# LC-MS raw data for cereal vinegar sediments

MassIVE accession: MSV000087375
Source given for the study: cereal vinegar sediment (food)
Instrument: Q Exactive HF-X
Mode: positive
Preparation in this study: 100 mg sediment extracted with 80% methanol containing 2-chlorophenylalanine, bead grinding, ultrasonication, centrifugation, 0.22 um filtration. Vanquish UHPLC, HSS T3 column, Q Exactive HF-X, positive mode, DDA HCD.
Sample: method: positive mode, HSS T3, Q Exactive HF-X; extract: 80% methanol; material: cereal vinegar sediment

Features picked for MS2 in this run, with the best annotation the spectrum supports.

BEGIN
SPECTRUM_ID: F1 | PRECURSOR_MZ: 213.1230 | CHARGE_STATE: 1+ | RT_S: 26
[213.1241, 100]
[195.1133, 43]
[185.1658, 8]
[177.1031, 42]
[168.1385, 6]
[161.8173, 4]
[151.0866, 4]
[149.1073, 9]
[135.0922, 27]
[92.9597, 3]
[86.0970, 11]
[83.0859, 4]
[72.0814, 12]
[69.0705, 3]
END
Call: Likely formula C10H16N2O3 ([M+H]+, ion C10H17N2O3+). Class: Diazines. (p = 0.95).
Structure candidates for C10H16N2O3 [M+H]+, most likely first: Cc1cnc(C)c(CC(O)C(O)CO)n1 (in silico): 0.08; 4-(5,6-dimethylpyrazin-2-yl)butane-1,2,3-triol, Cc1ncc(CC(O)C(O)CO)nc1C: 0.07; Cc1cnc(CC(O)C(O)CO)c(C)n1 (in silico): 0.04; other: 0.81
Peaks: 213.1241 precursor; 195.1133 C10H15N2O2+; 177.1031 C10H13N2O+; 151.0866 C8H11N2O+; 149.1073 C9H13N2+; 135.0922 C8H11N2+; 86.0970 C5H12N+; 83.0859 C6H11+; 72.0814 C4H10N+; 69.0705 C5H9+

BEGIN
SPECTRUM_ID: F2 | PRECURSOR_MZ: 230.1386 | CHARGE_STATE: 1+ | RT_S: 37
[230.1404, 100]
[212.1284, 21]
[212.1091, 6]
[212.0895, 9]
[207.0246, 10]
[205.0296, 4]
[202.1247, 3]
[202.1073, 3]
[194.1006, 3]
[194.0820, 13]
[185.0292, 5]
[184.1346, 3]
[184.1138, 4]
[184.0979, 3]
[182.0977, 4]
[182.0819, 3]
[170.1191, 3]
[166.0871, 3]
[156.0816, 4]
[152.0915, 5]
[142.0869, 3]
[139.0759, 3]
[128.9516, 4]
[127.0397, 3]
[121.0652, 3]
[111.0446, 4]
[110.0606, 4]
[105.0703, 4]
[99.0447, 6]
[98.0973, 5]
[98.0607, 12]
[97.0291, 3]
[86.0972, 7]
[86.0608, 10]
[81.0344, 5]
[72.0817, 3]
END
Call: The ion is C11H20NO4+. (p = 0.99).
Peaks: 230.1404 precursor; 212.1284 C11H18NO3+; 202.1073 C9H16NO4+; 184.1346 C10H18NO2+; 184.0979 C9H14NO3+; 182.0819 C9H12NO3+; 170.1191 C9H16NO2+; 166.0871 C9H12NO2+; 152.0915 C5H14NO4+; 142.0869 C7H12NO2+; 139.0759 C8H11O2+; 127.0397 C6H7O3+; 121.0652 C8H9O+; 111.0446 C6H7O2+; 110.0606 C6H8NO+; 105.0703 C8H9+; 99.0447 C5H7O2+; 98.0973 C6H12N+; 98.0607 C5H8NO+; 97.0291 C5H5O2+; 86.0972 C5H12N+; 86.0608 C4H8NO+; 81.0344 C5H5O+; 72.0817 C4H10N+

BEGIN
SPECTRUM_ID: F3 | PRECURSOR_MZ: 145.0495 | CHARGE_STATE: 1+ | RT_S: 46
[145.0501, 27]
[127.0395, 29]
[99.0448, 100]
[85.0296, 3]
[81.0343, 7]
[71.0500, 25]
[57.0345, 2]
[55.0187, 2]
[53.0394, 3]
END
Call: The ion is C6H9O4+. (p = 1.00).
Peaks: 145.0501 precursor; 127.0395 C6H7O3+; 99.0448 C5H7O2+; 81.0343 C5H5O+; 71.0500 C4H7O+

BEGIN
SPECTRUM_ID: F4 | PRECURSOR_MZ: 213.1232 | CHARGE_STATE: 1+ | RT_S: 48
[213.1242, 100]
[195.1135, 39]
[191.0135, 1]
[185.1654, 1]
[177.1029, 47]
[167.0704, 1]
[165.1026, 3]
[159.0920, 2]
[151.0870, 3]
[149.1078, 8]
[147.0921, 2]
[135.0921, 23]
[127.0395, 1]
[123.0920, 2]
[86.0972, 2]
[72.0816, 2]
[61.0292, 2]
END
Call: Likely formula C10H16N2O3 ([M+H]+, ion C10H17N2O3+). (p = 0.99).
Structure candidates for C10H16N2O3 [M+H]+, most likely first: Cc1cnc(C)c(CC(O)C(O)CO)n1 (in silico): 0.08; 4-(5,6-dimethylpyrazin-2-yl)butane-1,2,3-triol, Cc1ncc(CC(O)C(O)CO)nc1C: 0.07; Cc1cnc(CC(O)C(O)CO)c(C)n1 (in silico): 0.04; other: 0.81
Peaks: 213.1242 precursor; 195.1135 C10H15N2O2+; 177.1029 C10H13N2O+; 165.1026 C9H13N2O+; 151.0870 C8H11N2O+; 149.1078 C9H13N2+; 135.0921 C8H11N2+; 123.0920 C7H11N2+; 72.0816 C4H10N+; 61.0292 C2H5O2+

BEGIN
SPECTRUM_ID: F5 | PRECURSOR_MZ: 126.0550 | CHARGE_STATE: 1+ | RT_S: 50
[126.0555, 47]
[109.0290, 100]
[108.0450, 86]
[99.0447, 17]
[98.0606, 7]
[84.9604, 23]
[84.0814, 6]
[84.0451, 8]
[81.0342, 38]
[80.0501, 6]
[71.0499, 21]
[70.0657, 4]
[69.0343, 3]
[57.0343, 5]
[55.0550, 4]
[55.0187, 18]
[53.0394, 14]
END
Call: The ion is C6H8NO2+. (p = 0.99).
Peaks: 126.0555 precursor; 109.0290 C6H5O2+; 108.0450 C6H6NO+; 99.0447 C5H7O2+; 98.0606 C5H8NO+; 84.0451 C4H6NO+; 81.0342 C5H5O+; 80.0501 C5H6N+; 71.0499 C4H7O+; 57.0343 C3H5O+; 55.0187 C3H3O+; 53.0394 C4H5+

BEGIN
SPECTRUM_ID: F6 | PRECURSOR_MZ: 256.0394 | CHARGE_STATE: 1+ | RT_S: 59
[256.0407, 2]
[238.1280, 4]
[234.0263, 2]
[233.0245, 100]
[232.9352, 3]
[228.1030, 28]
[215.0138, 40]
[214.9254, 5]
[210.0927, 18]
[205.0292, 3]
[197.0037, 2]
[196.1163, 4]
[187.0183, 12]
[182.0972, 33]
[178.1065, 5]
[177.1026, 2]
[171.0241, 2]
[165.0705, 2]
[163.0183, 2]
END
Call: No confident match or formula.

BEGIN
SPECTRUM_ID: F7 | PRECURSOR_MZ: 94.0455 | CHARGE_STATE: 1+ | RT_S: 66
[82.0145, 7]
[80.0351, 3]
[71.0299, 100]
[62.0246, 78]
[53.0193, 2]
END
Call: No confident match or formula.

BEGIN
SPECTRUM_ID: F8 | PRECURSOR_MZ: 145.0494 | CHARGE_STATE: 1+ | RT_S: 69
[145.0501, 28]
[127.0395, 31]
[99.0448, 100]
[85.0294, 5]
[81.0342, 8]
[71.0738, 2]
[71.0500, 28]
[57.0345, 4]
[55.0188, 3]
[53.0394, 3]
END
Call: The ion is C6H9O4+. (p = 1.00).
Peaks: 145.0501 precursor; 127.0395 C6H7O3+; 99.0448 C5H7O2+; 85.0294 C4H5O2+; 81.0342 C5H5O+; 71.0500 C4H7O+

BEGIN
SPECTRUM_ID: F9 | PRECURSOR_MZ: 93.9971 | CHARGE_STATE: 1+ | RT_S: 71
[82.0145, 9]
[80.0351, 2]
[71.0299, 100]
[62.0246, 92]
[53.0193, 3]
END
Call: Unknown.

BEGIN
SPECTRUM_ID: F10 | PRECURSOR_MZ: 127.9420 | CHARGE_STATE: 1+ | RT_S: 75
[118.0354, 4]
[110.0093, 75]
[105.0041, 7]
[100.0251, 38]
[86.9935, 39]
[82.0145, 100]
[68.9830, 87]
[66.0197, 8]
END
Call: Unknown.

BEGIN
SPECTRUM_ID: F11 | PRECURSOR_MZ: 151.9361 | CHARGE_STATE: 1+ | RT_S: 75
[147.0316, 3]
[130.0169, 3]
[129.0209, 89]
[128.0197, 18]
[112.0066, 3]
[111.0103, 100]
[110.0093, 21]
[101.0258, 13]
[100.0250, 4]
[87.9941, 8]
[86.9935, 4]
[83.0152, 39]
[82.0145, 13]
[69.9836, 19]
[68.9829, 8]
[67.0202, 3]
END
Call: Unassigned.

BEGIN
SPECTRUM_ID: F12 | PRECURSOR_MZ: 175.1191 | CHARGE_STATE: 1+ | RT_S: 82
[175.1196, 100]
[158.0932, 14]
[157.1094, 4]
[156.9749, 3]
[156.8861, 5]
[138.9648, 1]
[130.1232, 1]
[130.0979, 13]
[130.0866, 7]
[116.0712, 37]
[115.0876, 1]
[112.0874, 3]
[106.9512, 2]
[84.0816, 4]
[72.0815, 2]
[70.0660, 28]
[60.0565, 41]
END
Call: [M+H]+, C6H14N4O2, N=C(N)NCCCC(N)C(=O)O, Arginine [level 2].
Peaks: 175.1196 precursor; 158.0932 C6H12N3O2+; 157.1094 C6H13N4O+; 130.0979 C5H12N3O+; 116.0712 C5H10NO2+; 115.0876 C5H11N2O+; 112.0874 C5H10N3+; 72.0815 C4H10N+; 70.0660 C4H8N+

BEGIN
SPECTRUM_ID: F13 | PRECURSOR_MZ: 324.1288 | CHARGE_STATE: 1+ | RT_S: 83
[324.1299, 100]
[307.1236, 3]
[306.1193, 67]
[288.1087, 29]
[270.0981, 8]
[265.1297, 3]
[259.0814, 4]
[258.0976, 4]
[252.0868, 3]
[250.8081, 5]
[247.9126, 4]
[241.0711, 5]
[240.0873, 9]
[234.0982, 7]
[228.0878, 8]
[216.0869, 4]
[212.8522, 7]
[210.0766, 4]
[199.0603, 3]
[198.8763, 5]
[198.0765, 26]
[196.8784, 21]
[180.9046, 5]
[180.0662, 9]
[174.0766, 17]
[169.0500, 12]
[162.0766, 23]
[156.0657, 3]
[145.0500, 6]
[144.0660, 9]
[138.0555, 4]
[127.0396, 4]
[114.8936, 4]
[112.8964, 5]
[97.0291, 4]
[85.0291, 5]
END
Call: The ion is C12H22NO9+. (p = 0.99).
Peaks: 324.1299 precursor; 306.1193 C12H20NO8+; 288.1087 C12H18NO7+; 270.0981 C12H16NO6+; 265.1297 C11H21O7+; 259.0814 C11H15O7+; 258.0976 C11H16NO6+; 252.0868 C12H14NO5+; 241.0711 C11H13O6+; 240.0873 C11H14NO5+; 234.0982 C9H16NO6+; 228.0878 C10H14NO5+; 216.0869 C9H14NO5+; 210.0766 C10H12NO4+; 199.0603 C9H11O5+; 198.0765 C9H12NO4+; 180.0662 C9H10NO3+; 174.0766 C7H12NO4+; 169.0500 C8H9O4+; 162.0766 C6H12NO4+; 156.0657 C7H10NO3+; 145.0500 C6H9O4+; 144.0660 C6H10NO3+; 138.0555 C7H8NO2+; 127.0396 C6H7O3+; 97.0291 C5H5O2+; 85.0291 C4H5O2+

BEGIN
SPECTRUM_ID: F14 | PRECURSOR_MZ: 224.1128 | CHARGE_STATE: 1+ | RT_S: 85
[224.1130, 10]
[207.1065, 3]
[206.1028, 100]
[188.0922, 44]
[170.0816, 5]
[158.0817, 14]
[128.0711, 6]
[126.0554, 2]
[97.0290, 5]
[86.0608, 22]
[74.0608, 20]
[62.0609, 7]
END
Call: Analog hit: a known compound | CC(NC(C=O)C(O)C(O)C(O)CO)C(O)O | [M+H]+ | delta -30.0106 | -CH2O. Formula C8H17NO6, [M+H]+.
Peaks: 224.1130 precursor; 206.1028 C8H16NO5+; 188.0922 C8H14NO4+; 170.0816 C8H12NO3+; 158.0817 C7H12NO3+; 128.0711 C6H10NO2+; 126.0554 C6H8NO2+; 97.0290 C5H5O2+; 86.0608 C4H8NO+; 74.0608 C3H8NO+; 62.0609 C2H8NO+

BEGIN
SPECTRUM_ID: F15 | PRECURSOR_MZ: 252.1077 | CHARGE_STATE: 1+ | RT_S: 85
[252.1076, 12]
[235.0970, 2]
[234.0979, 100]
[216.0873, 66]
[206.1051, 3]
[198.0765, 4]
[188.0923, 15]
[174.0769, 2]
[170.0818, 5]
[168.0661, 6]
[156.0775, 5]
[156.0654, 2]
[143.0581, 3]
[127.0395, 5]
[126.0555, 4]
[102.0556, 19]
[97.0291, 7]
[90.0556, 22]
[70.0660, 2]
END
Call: Likely formula C9H17NO7 ([M+H]+, ion C9H18NO7+). Class: Carboxylic acids and derivatives. (p = 0.99).
Structure candidates for C9H17NO7 [M+H]+, most likely first: N-(1-Deoxy-1-fructosyl)alanine, CC(NCC1(O)OC(CO)C(O)C1O)C(=O)O: 0.21; N-(1-deoxy-fructopyranos-1-yl)-alanine betaine, CC(NCC1(O)OCC(O)C(O)C1O)C(=O)O: 0.16; CC(NC(C=O)C(O)C(O)C(O)CO)C(=O)O: 0.14; CC(NCC(=O)C(O)C(O)C(O)CO)C(=O)O: 0.04; other: 0.45
Peaks: 252.1076 precursor; 234.0979 C9H16NO6+; 216.0873 C9H14NO5+; 198.0765 C9H12NO4+; 188.0923 C8H14NO4+; 170.0818 C8H12NO3+; 168.0661 C8H10NO3+; 127.0395 C6H7O3+; 126.0555 C6H8NO2+; 102.0556 C4H8NO2+; 97.0291 C5H5O2+; 90.0556 C3H8NO2+

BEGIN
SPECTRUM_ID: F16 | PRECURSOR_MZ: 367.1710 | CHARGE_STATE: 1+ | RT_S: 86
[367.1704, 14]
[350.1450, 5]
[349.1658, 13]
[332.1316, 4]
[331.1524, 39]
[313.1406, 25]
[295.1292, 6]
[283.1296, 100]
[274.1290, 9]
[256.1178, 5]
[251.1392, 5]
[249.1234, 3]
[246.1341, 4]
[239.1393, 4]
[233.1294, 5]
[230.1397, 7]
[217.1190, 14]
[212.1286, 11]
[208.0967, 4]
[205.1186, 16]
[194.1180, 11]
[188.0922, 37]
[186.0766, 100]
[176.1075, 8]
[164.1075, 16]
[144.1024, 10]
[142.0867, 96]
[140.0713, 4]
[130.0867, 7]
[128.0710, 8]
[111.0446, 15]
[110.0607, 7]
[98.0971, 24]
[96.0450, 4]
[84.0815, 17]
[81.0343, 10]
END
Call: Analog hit: fructosyl-lysine | NC(CCCCNCC(=O)C(O)C(O)C(O)CO)C(=O)O | [M+H]+ | delta +58.0055 | +C2H2O2. That gives C14H26N2O9 ([M+H]+). The scaffold is a hypothesis.
Peaks: 367.1704 precursor; 331.1524 C14H23N2O7+; 313.1406 C14H21N2O6+; 295.1292 C14H19N2O5+; 283.1296 C13H19N2O5+; 251.1392 C13H19N2O3+; 233.1294 C13H17N2O2+; 212.1286 C11H18NO3+; 205.1186 C8H17N2O4+; 194.1180 C11H16NO2+; 188.0922 C8H14NO4+; 186.0766 C8H12NO4+; 176.1075 C11H14NO+; 164.1075 C10H14NO+; 144.1024 C7H14NO2+; 142.0867 C7H12NO2+; 140.0713 C7H10NO2+; 130.0867 C6H12NO2+; 128.0710 C6H10NO2+; 111.0446 C6H7O2+; 110.0607 C6H8NO+; 98.0971 C6H12N+; 96.0450 C5H6NO+; 84.0815 C5H10N+; 81.0343 C5H5O+

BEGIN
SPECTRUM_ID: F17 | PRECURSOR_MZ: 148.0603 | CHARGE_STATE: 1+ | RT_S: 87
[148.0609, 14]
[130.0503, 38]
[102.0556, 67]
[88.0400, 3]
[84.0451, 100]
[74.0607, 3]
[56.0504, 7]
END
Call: Putatively glutamic acid (C5H9NO4, [M+H]+): NC(CCC(=O)O)C(=O)O.
Peaks: 148.0609 precursor; 130.0503 C5H8NO3+; 102.0556 C4H8NO2+; 84.0451 C4H6NO+; 56.0504 C3H6N+

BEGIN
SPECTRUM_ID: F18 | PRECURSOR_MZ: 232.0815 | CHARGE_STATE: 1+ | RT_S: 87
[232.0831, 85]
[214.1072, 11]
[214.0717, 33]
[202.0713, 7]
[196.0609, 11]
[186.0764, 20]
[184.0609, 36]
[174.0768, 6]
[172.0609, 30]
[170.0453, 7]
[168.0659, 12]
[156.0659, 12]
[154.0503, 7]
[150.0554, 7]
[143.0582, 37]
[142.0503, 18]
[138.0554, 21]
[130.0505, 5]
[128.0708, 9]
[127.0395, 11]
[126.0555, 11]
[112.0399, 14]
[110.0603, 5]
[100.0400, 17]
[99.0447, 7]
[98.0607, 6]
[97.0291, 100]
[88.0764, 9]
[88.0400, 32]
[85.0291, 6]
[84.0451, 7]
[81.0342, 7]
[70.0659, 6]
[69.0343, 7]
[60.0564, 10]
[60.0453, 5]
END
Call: The ion is C9H14NO6+. (p = 1.00).
Peaks: 232.0831 precursor; 214.0717 C9H12NO5+; 202.0713 C8H12NO5+; 196.0609 C9H10NO4+; 186.0764 C8H12NO4+; 184.0609 C8H10NO4+; 174.0768 C7H12NO4+; 172.0609 C7H10NO4+; 170.0453 C7H8NO4+; 168.0659 C8H10NO3+; 156.0659 C7H10NO3+; 154.0503 C7H8NO3+; 150.0554 C8H8NO2+; 142.0503 C6H8NO3+; 138.0554 C7H8NO2+; 130.0505 C5H8NO3+; 128.0708 C6H10NO2+; 127.0395 C6H7O3+; 126.0555 C6H8NO2+; 112.0399 C5H6NO2+; 110.0603 C6H8NO+; 100.0400 C4H6NO2+; 99.0447 C5H7O2+; 98.0607 C5H8NO+; 97.0291 C5H5O2+; 88.0764 C4H10NO+; 88.0400 C3H6NO2+; 85.0291 C4H5O2+; 84.0451 C4H6NO+; 81.0342 C5H5O+; 70.0659 C4H8N+; 69.0343 C4H5O+; 60.0453 C2H6NO+
